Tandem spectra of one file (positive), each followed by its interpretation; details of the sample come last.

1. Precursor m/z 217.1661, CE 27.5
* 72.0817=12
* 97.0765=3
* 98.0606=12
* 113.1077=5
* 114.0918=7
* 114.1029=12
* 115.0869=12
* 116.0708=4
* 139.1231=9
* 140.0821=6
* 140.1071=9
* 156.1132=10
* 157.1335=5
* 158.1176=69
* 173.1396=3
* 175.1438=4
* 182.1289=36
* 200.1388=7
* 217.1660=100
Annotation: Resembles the [M+H]+ spectrum of 3-hydroxypentanoyl arginine (CCC(O)CC(=O)NC(CCCNC(=N)N)C(=O)O, m/z 275.1714); the precursor differs by -C2H2O2. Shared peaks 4, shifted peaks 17. Ion C9H21N4O2+, neutral C9H20N4O2. The scaffold is a hypothesis.
Peak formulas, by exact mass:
- 217.1660 C9H21N4O2+ precursor
- 200.1388 C9H18N3O2+ loss of NH3
- 182.1289 C9H16N3O+ loss of H2O + NH3
- 173.1396 C7H17N4O+ loss of C2H4O
- 158.1176 C8H16NO2+ loss of CH5N3
- 157.1335 C8H17N2O+ loss of CH4N2O
- 156.1132 C7H14N3O+ loss of C2H7NO
- 140.1071 C8H14NO+ loss of CH7N3O
- 140.0821 C6H10N3O+ loss of C3H11NO
- 139.1231 C8H15N2+ loss of CH6N2O2
- 115.0869 C5H11N2O+
- 114.1029 C5H12N3+
- 114.0918 C6H12NO+
- 113.1077 C6H13N2+
- 98.0606 C5H8NO+
- 97.0765 C5H9N2+
- 72.0817 C4H10N+

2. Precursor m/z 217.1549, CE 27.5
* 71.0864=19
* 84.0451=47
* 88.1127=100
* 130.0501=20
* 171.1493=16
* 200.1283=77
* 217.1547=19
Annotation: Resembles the [M+H]+ spectrum of Theanine (CCNC(=O)CCC(N)C(=O)O, m/z 175.1077); the precursor differs by +C3H6. 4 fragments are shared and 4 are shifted. Formula C10H20N2O3, [M+H]+. The formula is firmer than the structure.
Peak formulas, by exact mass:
- 217.1547 C10H21N2O3+ precursor
- 200.1283 C10H18NO3+ loss of NH3
- 171.1493 C9H19N2O+ loss of CH2O2
- 130.0501 C5H8NO3+ loss of C5H13N
- 88.1127 C5H14N+
- 84.0451 C4H6NO+

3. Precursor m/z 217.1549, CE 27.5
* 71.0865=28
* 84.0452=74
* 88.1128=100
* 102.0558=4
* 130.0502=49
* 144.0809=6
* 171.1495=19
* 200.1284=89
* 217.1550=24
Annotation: C10H21N2O3+; most likely C10H20N2O3 as [M+H]+. No structure assigned. Likely class: Carboxylic acids and derivatives.
Structure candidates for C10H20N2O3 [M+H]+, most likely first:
- 2-amino-5-oxo-5-(pentylamino)pentanoic acid, CCCCCNC(=O)CCC(N)C(=O)O (0.17)
- CC(C)CCNC(=O)CCC(N)C(=O)O (in silico) (0.08)
- 2-amino-5-(2-methylbutylamino)-5-oxopentanoic acid, CCC(C)CNC(=O)CCC(N)C(=O)O (in silico) (0.05)
- not listed (0.70)
Peak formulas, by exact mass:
- 217.1550 C10H21N2O3+ precursor
- 200.1284 C10H18NO3+ loss of NH3
- 171.1495 C9H19N2O+ loss of CH2O2
- 130.0502 C5H8NO3+ loss of C5H13N
- 102.0558 C4H8NO2+
- 88.1128 C5H14N+
- 84.0452 C4H6NO+
- 71.0865 C5H11+

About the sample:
Study organism: Selaginella moellendorffii
Instrument: Q Exactive
Study: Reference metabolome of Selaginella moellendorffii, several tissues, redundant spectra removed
